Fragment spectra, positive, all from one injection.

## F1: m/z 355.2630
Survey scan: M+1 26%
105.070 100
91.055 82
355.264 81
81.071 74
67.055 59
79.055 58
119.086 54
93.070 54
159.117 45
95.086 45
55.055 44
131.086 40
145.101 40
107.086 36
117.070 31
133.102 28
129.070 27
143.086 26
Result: The ion is C24H35O2+. Likely class: Steroids and steroid derivatives. Confidence 0.99. Retention 260 s. CE 60.
Peak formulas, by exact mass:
  355.264 = precursor
  159.117 = C12H15+ (loss of C12H20O2)
  145.101 = C11H13+
  143.086 = C11H11+
  133.102 = C10H13+
  131.086 = C10H11+
  129.070 = C10H9+
  119.086 = C9H11+
  117.070 = C9H9+
  107.086 = C8H11+
  105.070 = C8H9+
  95.086 = C7H11+
  93.070 = C7H9+
  91.055 = C7H7+
  81.071 = C6H9+
  79.055 = C6H7+
  67.055 = C5H7+
  55.055 = C4H7+

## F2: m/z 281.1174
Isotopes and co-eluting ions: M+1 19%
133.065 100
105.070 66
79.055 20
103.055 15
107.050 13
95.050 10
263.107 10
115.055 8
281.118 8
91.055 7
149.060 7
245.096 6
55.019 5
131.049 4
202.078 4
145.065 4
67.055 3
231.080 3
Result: The ion is C18H17O3+. Likely class: Furanoid lignans. Confidence 1.00. Retention 260 s. CE 60.
Peak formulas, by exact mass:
  281.118 = precursor
  149.060 = C9H9O2+ (loss of C9H8O)
  133.065 = C9H9O+ (loss of C9H8O2)
  115.055 = C9H7+ (loss of C9H10O3)
  107.050 = C7H7O+ (loss of C11H10O2)
  105.070 = C8H9+ (loss of C10H8O3)
  103.055 = C8H7+ (loss of C10H10O3)
  95.050 = C6H7O+ (loss of C12H10O2)
  91.055 = C7H7+ (loss of C11H10O3)
  79.055 = C6H7+
  55.019 = C3H3O+

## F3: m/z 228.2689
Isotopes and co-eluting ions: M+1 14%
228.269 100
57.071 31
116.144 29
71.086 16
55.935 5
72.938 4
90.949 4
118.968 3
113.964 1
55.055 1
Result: The ion is C15H34N+. Likely class: Organonitrogen compounds. Confidence 1.00. Retention 262 s. CE 60.
Peak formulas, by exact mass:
  228.269 = precursor
  116.144 = C7H18N+ (loss of C8H16)
  71.086 = C5H11+ (loss of C10H23N)
  57.071 = C4H9+ (loss of C11H25N)

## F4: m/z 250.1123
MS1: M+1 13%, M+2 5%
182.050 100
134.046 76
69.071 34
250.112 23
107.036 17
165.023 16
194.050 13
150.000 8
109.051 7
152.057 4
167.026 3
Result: C11H16N5S+; most likely C11H15N5S as [M+H]+. No structure assigned. Likely class: Imidazopyrimidines. Confidence 0.94. Retention 264 s. CE 60.
Peak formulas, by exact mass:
  250.112 = precursor
  194.050 = C7H8N5S+ (loss of C4H8)
  182.050 = C6H8N5S+ (loss of C5H8)
  165.023 = C6H5N4S+ (loss of C5H11N)
  134.046 = C5H4N5+ (loss of C6H12S)
  109.051 = C4H5N4+ (loss of C7H11NS)
  107.036 = C4H3N4+ (loss of C7H13NS)
  69.071 = C5H9+ (loss of C6H7N5S)
Ranked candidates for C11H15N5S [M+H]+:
  N-(3-methylbut-2-enyl)-2-methylsulfanyl-7H-purin-6-amine, CSc1nc(NCC=C(C)C)c2[nH]cnc2n1 (0.34)
  not listed (0.66)

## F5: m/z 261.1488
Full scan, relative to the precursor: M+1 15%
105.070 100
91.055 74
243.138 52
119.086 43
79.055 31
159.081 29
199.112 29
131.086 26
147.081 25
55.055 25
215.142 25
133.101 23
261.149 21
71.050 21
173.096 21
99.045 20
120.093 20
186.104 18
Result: The ion is C16H21O3+. Confidence 1.00. Retention 265 s. CE 60.
Peak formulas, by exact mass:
  261.149 = precursor
  199.112 = C14H15O+ (loss of C2H6O2)
  186.104 = C13H14O+•
  173.096 = C12H13O+ (loss of C4H8O2)
  159.081 = C11H11O+ (loss of C5H10O2)
  147.081 = C10H11O+ (loss of C6H10O2)
  133.101 = C10H13+ (loss of C6H8O3)
  131.086 = C10H11+ (loss of C6H10O3)
  120.093 = C9H12+•
  119.086 = C9H11+ (loss of C7H10O3)
  105.070 = C8H9+ (loss of C8H12O3)
  99.045 = C5H7O2+ (loss of C11H14O)
  91.055 = C7H7+ (loss of C9H14O3)
  79.055 = C6H7+ (loss of C10H14O3)
  71.050 = C4H7O+ (loss of C12H14O2)
  55.055 = C4H7+

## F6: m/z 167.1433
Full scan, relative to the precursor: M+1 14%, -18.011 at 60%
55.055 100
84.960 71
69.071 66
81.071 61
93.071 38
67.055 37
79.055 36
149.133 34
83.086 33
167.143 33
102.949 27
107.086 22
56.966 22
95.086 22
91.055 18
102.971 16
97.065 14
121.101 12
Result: The ion is C11H19O+. Confidence 1.00. Retention 267 s. CE 60.
Peak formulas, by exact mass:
  167.143 = precursor
  149.133 = C11H17+ (loss of H2O)
  121.101 = C9H13+ (loss of C2H6O)
  107.086 = C8H11+ (loss of C3H8O)
  97.065 = C6H9O+ (loss of C5H10)
  95.086 = C7H11+ (loss of C4H8O)
  93.071 = C7H9+ (loss of C4H10O)
  91.055 = C7H7+ (loss of C4H12O)
  83.086 = C6H11+ (loss of C5H8O)
  81.071 = C6H9+ (loss of C5H10O)
  79.055 = C6H7+ (loss of C5H12O)
  69.071 = C5H9+ (loss of C6H10O)
  67.055 = C5H7+ (loss of C6H12O)
  55.055 = C4H7+ (loss of C7H12O)

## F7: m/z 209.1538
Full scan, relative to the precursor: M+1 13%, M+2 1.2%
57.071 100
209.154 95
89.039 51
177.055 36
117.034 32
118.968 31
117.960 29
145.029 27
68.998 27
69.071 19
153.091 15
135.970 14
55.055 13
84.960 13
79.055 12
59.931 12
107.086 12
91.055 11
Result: The ion is C13H21O2+. Confidence 0.99. Retention 267 s. CE 60.
Peak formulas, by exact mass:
  209.154 = precursor
  153.091 = C9H13O2+ (loss of C4H8)
  107.086 = C8H11+ (loss of C5H10O2)
  91.055 = C7H7+ (loss of C6H14O2)
  89.039 = C7H5+ (loss of C6H16O2)
  79.055 = C6H7+ (loss of C7H14O2)
  69.071 = C5H9+ (loss of C8H12O2)
  68.998 = C3HO2+ (loss of C10H20)
  57.071 = C4H9+ (loss of C9H12O2)
  55.055 = C4H7+ (loss of C9H14O2)

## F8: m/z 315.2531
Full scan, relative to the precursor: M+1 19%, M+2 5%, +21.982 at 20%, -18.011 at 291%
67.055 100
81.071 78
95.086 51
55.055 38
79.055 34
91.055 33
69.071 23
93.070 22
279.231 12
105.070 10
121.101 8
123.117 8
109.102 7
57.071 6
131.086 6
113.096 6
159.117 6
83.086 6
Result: C18H35O4+; most likely C18H34O4 as [M+H]+. No structure assigned. Likely class: Fatty Acyls. Confidence 0.89. Retention 269 s. CE 60.
Peak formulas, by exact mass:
  159.117 = C12H15+ (loss of C6H20O4)
  131.086 = C10H11+ (loss of C8H24O4)
  123.117 = C9H15+ (loss of C9H20O4)
  121.101 = C9H13+ (loss of C9H22O4)
  113.096 = C7H13O+
  109.102 = C8H13+
  105.070 = C8H9+
  95.086 = C7H11+
  93.070 = C7H9+
  91.055 = C7H7+
  83.086 = C6H11+
  81.071 = C6H9+
  79.055 = C6H7+
  69.071 = C5H9+
  67.055 = C5H7+
  57.071 = C4H9+
  55.055 = C4H7+

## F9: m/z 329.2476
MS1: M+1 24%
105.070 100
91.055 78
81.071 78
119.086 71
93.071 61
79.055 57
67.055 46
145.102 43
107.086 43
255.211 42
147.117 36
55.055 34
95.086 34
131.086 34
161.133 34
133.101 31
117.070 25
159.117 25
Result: The ion is C22H33O2+. Likely class: Fatty Acyls. Confidence 1.00. Retention 271 s. CE 60.
Peak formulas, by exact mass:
  161.133 = C12H17+ (loss of C10H16O2)
  159.117 = C12H15+ (loss of C10H18O2)
  147.117 = C11H15+ (loss of C11H18O2)
  145.102 = C11H13+ (loss of C11H20O2)
  133.101 = C10H13+ (loss of C12H20O2)
  131.086 = C10H11+ (loss of C12H22O2)
  119.086 = C9H11+
  117.070 = C9H9+
  107.086 = C8H11+
  105.070 = C8H9+
  95.086 = C7H11+
  93.071 = C7H9+
  91.055 = C7H7+
  81.071 = C6H9+
  79.055 = C6H7+
  67.055 = C5H7+
  55.055 = C4H7+

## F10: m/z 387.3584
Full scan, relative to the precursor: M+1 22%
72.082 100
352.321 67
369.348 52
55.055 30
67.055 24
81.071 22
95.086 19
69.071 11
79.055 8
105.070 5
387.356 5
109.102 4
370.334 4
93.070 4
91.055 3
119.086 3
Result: C22H47N2O3+; most likely C22H46N2O3 as [M+H]+. No structure assigned. Confidence 0.94. Retention 271 s. CE 60.
Peak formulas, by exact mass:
  387.356 = precursor
  109.102 = C8H13+
  105.070 = C8H9+
  95.086 = C7H11+
  81.071 = C6H9+
  79.055 = C6H7+
  72.082 = C4H10N+
  69.071 = C5H9+
  67.055 = C5H7+
  55.055 = C4H7+
Ranked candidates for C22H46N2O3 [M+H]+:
  CCCCCCCCC(O)C(O)CCCCCCCC(=O)NCCCCN (in silico) (0.11)
  not listed (0.89)

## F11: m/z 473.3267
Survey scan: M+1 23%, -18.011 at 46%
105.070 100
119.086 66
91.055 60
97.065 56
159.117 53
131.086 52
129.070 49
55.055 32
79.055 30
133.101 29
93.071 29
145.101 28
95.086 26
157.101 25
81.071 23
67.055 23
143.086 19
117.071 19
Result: The ion is C29H45O5+. Confidence 0.99. Retention 278 s. CE 60.
Peak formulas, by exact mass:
  159.117 = C12H15+
  157.101 = C12H13+
  145.101 = C11H13+
  143.086 = C11H11+
  133.101 = C10H13+
  131.086 = C10H11+
  129.070 = C10H9+
  119.086 = C9H11+
  117.071 = C9H9+
  105.070 = C8H9+
  97.065 = C6H9O+
  95.086 = C7H11+
  93.071 = C7H9+
  91.055 = C7H7+
  81.071 = C6H9+
  79.055 = C6H7+
  67.055 = C5H7+
  55.055 = C4H7+

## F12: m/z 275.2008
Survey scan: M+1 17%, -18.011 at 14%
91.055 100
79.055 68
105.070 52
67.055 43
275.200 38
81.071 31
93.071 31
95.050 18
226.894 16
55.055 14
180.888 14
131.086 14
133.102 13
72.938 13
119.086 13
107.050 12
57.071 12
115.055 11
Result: The ion is C18H27O2+. Another ion of the same compound would help confirm this. Confidence 0.98. Retention 280 s. CE 60.
Peak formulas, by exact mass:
  275.200 = precursor
  133.102 = C10H13+ (loss of C8H14O2)
  131.086 = C10H11+ (loss of C8H16O2)
  119.086 = C9H11+ (loss of C9H16O2)
  115.055 = C9H7+ (loss of C9H20O2)
  107.050 = C7H7O+ (loss of C11H20O)
  105.070 = C8H9+ (loss of C10H18O2)
  95.050 = C6H7O+ (loss of C12H20O)
  93.071 = C7H9+ (loss of C11H18O2)
  91.055 = C7H7+ (loss of C11H20O2)
  81.071 = C6H9+ (loss of C12H18O2)
  79.055 = C6H7+ (loss of C12H20O2)
  67.055 = C5H7+
  57.071 = C4H9+
  55.055 = C4H7+

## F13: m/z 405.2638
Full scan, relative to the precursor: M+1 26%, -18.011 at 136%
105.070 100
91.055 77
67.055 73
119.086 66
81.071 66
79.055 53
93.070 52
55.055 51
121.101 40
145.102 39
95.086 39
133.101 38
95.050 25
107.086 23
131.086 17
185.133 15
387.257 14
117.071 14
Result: C24H37O5+; most likely C24H36O5 as [M+H]+. No structure assigned. Confidence 0.82. Retention 288 s. CE 60.
Peak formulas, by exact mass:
  387.257 = C24H35O4+ (loss of H2O)
  185.133 = C14H17+
  145.102 = C11H13+
  133.101 = C10H13+
  131.086 = C10H11+
  121.101 = C9H13+
  119.086 = C9H11+
  117.071 = C9H9+
  107.086 = C8H11+
  105.070 = C8H9+
  95.086 = C7H11+
  95.050 = C6H7O+
  93.070 = C7H9+
  91.055 = C7H7+
  81.071 = C6H9+
  79.055 = C6H7+
  67.055 = C5H7+
  55.055 = C4H7+

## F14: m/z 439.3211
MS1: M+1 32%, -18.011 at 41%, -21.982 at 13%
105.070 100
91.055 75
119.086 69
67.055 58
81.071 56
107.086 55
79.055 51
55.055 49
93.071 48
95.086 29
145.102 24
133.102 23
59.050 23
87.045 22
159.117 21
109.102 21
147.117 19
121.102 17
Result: The ion is C29H43O3+. Confidence 1.00. Retention 288 s. CE 60.
Peak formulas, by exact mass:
  159.117 = C12H15+
  145.102 = C11H13+
  133.102 = C10H13+
  121.102 = C9H13+
  119.086 = C9H11+
  109.102 = C8H13+
  107.086 = C8H11+
  105.070 = C8H9+
  95.086 = C7H11+
  93.071 = C7H9+
  91.055 = C7H7+
  87.045 = C4H7O2+
  81.071 = C6H9+
  79.055 = C6H7+
  67.055 = C5H7+
  59.050 = C3H7O+
  55.055 = C4H7+

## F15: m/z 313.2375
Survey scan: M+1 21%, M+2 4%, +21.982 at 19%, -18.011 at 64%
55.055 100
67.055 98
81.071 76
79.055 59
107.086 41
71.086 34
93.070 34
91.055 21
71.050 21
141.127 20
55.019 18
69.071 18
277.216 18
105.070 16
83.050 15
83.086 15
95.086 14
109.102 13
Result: The ion is C18H33O4+. Confidence 1.00. Retention 291 s. CE 60.
Peak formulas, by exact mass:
  141.127 = C9H17O+ (loss of C9H16O3)
  109.102 = C8H13+
  107.086 = C8H11+
  105.070 = C8H9+
  95.086 = C7H11+
  93.070 = C7H9+
  91.055 = C7H7+
  83.086 = C6H11+
  83.050 = C5H7O+
  81.071 = C6H9+
  79.055 = C6H7+
  71.086 = C5H11+
  71.050 = C4H7O+
  69.071 = C5H9+
  67.055 = C5H7+
  55.055 = C4H7+
  55.019 = C3H3O+

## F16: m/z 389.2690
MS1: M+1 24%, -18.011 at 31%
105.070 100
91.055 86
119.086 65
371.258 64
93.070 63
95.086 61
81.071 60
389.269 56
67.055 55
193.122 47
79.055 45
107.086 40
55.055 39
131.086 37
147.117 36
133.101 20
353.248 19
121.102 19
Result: The ion is C24H37O4+. Likely class: Steroids and steroid derivatives. Confidence 0.99. Retention 297 s. CE 60.
Peak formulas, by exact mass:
  389.269 = precursor
  147.117 = C11H15+
  133.101 = C10H13+
  131.086 = C10H11+
  121.102 = C9H13+
  119.086 = C9H11+
  107.086 = C8H11+
  105.070 = C8H9+
  95.086 = C7H11+
  93.070 = C7H9+
  91.055 = C7H7+
  81.071 = C6H9+
  79.055 = C6H7+
  67.055 = C5H7+
  55.055 = C4H7+

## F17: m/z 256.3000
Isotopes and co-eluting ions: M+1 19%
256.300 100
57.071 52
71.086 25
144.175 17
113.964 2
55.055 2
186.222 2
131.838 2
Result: The ion is C17H38N+. Likely class: Organonitrogen compounds. Confidence 1.00. Retention 297 s. CE 60.
Peak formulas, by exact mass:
  256.300 = precursor
  144.175 = C9H22N+ (loss of C8H16)
  71.086 = C5H11+ (loss of C12H27N)
  57.071 = C4H9+ (loss of C13H29N)

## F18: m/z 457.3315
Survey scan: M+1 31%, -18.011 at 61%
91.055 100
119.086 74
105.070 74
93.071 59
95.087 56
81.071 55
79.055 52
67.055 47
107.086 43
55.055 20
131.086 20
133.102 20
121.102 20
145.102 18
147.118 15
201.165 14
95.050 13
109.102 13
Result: The ion is C29H45O4+. Confidence 0.99. Retention 301 s. CE 60.
Peak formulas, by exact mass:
  201.165 = C15H21+
  147.118 = C11H15+
  145.102 = C11H13+
  133.102 = C10H13+
  131.086 = C10H11+
  121.102 = C9H13+
  119.086 = C9H11+
  109.102 = C8H13+
  107.086 = C8H11+
  105.070 = C8H9+
  95.087 = C7H11+
  95.050 = C6H7O+
  93.071 = C7H9+
  91.055 = C7H7+
  81.071 = C6H9+
  79.055 = C6H7+
  67.055 = C5H7+
  55.055 = C4H7+

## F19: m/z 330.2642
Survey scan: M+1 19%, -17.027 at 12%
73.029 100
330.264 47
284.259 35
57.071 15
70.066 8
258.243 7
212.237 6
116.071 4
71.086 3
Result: The ion is C18H36NO4+. Likely class: Carboxylic acids and derivatives. Confidence 0.96. Retention 302 s. CE 60.
Peak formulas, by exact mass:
  330.264 = precursor
  116.071 = C5H10NO2+
  73.029 = C3H5O2+
  70.066 = C4H8N+
  57.071 = C4H9+

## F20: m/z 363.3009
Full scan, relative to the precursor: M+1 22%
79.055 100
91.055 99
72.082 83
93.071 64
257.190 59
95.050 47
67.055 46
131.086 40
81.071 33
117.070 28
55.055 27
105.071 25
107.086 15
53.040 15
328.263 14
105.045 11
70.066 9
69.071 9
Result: Formula C22H38N2O2 ([M+H]+), rings plus double bonds: 5. No structure assigned. Retention 302 s. CE 60.
Peak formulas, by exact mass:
  131.086 = C10H11+
  117.070 = C9H9+
  107.086 = C8H11+
  105.071 = C8H9+
  105.045 = C6H5N2+
  95.050 = C6H7O+
  93.071 = C7H9+
  91.055 = C7H7+
  81.071 = C6H9+
  79.055 = C6H7+
  72.082 = C4H10N+
  70.066 = C4H8N+
  69.071 = C5H9+
  67.055 = C5H7+
  55.055 = C4H7+
  53.040 = C4H5+

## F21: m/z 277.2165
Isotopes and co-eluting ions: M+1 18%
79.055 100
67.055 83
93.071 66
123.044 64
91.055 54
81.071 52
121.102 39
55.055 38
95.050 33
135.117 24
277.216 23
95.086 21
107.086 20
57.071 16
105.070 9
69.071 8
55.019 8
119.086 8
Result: The ion is C18H29O2+. Likely class: Fatty Acyls. Confidence 1.00. Retention 304 s. CE 60.
Peak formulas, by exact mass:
  277.216 = precursor
  135.117 = C10H15+ (loss of C8H14O2)
  123.044 = C7H7O2+ (loss of C11H22)
  121.102 = C9H13+ (loss of C9H16O2)
  119.086 = C9H11+ (loss of C9H18O2)
  107.086 = C8H11+ (loss of C10H18O2)
  105.070 = C8H9+ (loss of C10H20O2)
  95.086 = C7H11+ (loss of C11H18O2)
  95.050 = C6H7O+ (loss of C12H22O)
  93.071 = C7H9+ (loss of C11H20O2)
  91.055 = C7H7+ (loss of C11H22O2)
  81.071 = C6H9+ (loss of C12H20O2)
  79.055 = C6H7+ (loss of C12H22O2)
  69.071 = C5H9+
  67.055 = C5H7+
  57.071 = C4H9+
  55.055 = C4H7+
  55.019 = C3H3O+

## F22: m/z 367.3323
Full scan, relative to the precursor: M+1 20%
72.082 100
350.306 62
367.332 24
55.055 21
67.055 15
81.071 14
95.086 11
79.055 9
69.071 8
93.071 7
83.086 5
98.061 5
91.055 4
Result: C22H43N2O2+; most likely C22H42N2O2 as [M+H]+. No structure assigned. Confidence 0.93. Retention 308 s. CE 60.
Peak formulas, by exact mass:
  367.332 = precursor
  98.061 = C5H8NO+
  95.086 = C7H11+
  93.071 = C7H9+
  91.055 = C7H7+
  83.086 = C6H11+
  81.071 = C6H9+
  79.055 = C6H7+
  72.082 = C4H10N+
  69.071 = C5H9+
  67.055 = C5H7+
  55.055 = C4H7+

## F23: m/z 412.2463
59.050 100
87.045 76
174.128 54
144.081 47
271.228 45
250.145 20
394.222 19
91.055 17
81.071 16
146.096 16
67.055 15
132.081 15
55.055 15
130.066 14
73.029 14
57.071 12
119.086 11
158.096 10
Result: Lipid: LPE 13:0 (C18H38NO7P, [M+H]+). Retention 315 s. CE 60.
Peak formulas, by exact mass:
  271.228 = C16H31O3+ (loss of C2H8NO4P)
  174.128 = C12H16N+
  146.096 = C10H12N+
  144.081 = C10H10N+
  132.081 = C9H10N+
  130.066 = C9H8N+
  119.086 = C9H11+
  91.055 = C7H7+
  87.045 = C4H7O2+
  81.071 = C6H9+
  73.029 = C3H5O2+
  67.055 = C5H7+
  59.050 = C3H7O+
  57.071 = C4H9+
  55.055 = C4H7+

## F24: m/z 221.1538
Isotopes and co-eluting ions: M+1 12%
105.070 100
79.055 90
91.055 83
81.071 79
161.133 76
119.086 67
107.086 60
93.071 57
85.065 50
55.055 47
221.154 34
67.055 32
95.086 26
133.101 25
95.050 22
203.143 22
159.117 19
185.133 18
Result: The ion is C14H21O2+. Confidence 1.00. Retention 315 s. CE 60.
Peak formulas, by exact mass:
  221.154 = precursor
  185.133 = C14H17+ (loss of 2 H2O)
  161.133 = C12H17+ (loss of C2H4O2)
  159.117 = C12H15+ (loss of C2H6O2)
  133.101 = C10H13+ (loss of C4H8O2)
  119.086 = C9H11+ (loss of C5H10O2)
  107.086 = C8H11+ (loss of C6H10O2)
  105.070 = C8H9+ (loss of C6H12O2)
  95.086 = C7H11+ (loss of C7H10O2)
  95.050 = C6H7O+ (loss of C8H14O)
  93.071 = C7H9+ (loss of C7H12O2)
  91.055 = C7H7+ (loss of C7H14O2)
  85.065 = C5H9O+ (loss of C9H12O)
  81.071 = C6H9+ (loss of C8H12O2)
  79.055 = C6H7+ (loss of C8H14O2)
  67.055 = C5H7+ (loss of C9H14O2)
  55.055 = C4H7+ (loss of C10H14O2)

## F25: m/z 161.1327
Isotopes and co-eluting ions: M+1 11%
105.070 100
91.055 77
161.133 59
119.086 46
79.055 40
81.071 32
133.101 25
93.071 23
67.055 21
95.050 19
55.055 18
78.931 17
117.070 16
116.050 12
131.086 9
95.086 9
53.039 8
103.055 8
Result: The ion is C12H17+. Confidence 1.00. Retention 315 s. CE 60.
Peak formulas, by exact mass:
  161.133 = precursor
  133.101 = C10H13+ (loss of C2H4)
  131.086 = C10H11+ (loss of C2H6)
  119.086 = C9H11+ (loss of C3H6)
  117.070 = C9H9+ (loss of C3H8)
  105.070 = C8H9+ (loss of C4H8)
  103.055 = C8H7+ (loss of C4H10)
  95.086 = C7H11+ (loss of C5H6)
  93.071 = C7H9+ (loss of C5H8)
  91.055 = C7H7+ (loss of C5H10)
  81.071 = C6H9+ (loss of C6H8)
  79.055 = C6H7+ (loss of C6H10)
  67.055 = C5H7+ (loss of C7H10)
  55.055 = C4H7+ (loss of C8H10)
  53.039 = C4H5+ (loss of C8H12)

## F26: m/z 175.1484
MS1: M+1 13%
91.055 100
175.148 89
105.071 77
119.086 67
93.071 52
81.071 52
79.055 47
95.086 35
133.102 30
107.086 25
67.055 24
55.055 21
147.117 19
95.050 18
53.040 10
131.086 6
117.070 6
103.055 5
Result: The ion is C13H19+. Confidence 1.00. Retention 317 s. CE 60.
Peak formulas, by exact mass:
  175.148 = precursor
  147.117 = C11H15+ (loss of C2H4)
  133.102 = C10H13+ (loss of C3H6)
  131.086 = C10H11+ (loss of C3H8)
  119.086 = C9H11+ (loss of C4H8)
  117.070 = C9H9+ (loss of C4H10)
  107.086 = C8H11+ (loss of C5H8)
  105.071 = C8H9+ (loss of C5H10)
  103.055 = C8H7+ (loss of C5H12)
  95.086 = C7H11+ (loss of C6H8)
  93.071 = C7H9+ (loss of C6H10)
  91.055 = C7H7+ (loss of C6H12)
  81.071 = C6H9+ (loss of C7H10)
  79.055 = C6H7+ (loss of C7H12)
  67.055 = C5H7+ (loss of C8H12)
  55.055 = C4H7+ (loss of C9H12)
  53.040 = C4H5+ (loss of C9H14)

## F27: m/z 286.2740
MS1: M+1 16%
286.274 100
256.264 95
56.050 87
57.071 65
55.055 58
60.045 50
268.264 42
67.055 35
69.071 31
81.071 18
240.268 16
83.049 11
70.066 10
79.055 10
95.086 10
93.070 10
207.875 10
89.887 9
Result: The ion is C17H36NO2+. Likely class: Organooxygen compounds. Confidence 1.00. Retention 327 s. CE 60.
Peak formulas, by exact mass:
  286.274 = precursor
  256.264 = C16H34NO+ (loss of CH2O)
  95.086 = C7H11+ (loss of C10H25NO2)
  93.070 = C7H9+ (loss of C10H27NO2)
  83.049 = C5H7O+
  81.071 = C6H9+
  79.055 = C6H7+
  70.066 = C4H8N+
  69.071 = C5H9+
  67.055 = C5H7+
  60.045 = C2H6NO+
  57.071 = C4H9+
  56.050 = C3H6N+
  55.055 = C4H7+

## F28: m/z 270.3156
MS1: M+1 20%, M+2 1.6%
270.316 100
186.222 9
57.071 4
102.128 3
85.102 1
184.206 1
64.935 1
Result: The ion is C18H40N+. Likely class: Organonitrogen compounds. Confidence 1.00. Retention 330 s. CE 60.
Peak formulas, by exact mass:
  270.316 = precursor
  186.222 = C12H28N+ (loss of C6H12)
  184.206 = C12H26N+ (loss of C6H14)
  102.128 = C6H16N+ (loss of C12H24)
  85.102 = C6H13+ (loss of C12H27N)
  57.071 = C4H9+

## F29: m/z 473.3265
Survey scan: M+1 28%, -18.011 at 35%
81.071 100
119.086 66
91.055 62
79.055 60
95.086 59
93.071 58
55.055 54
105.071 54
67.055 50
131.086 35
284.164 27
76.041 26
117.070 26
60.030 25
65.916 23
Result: Tentative composition C29H45O5+. Confidence 0.70. Retention 332 s. CE 60.
Peak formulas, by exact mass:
  284.164 = C15H24O5+•
  131.086 = C10H11+
  119.086 = C9H11+
  117.070 = C9H9+
  105.071 = C8H9+
  95.086 = C7H11+
  93.071 = C7H9+
  91.055 = C7H7+
  81.071 = C6H9+
  79.055 = C6H7+
  67.055 = C5H7+
  55.055 = C4H7+

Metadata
Species: Rattus norvegicus
Instrument: Thermo Q Exactive Orbitrap
Health: healthy control
Material: feces
Treatment: normal saline (control)
Run details: concentration: 0.90%; sample source: normal saline; chromatography: Reversed phase; ACQUITY UPLC HSS T3 (100 x 2.1mm, 1.8um)
Project: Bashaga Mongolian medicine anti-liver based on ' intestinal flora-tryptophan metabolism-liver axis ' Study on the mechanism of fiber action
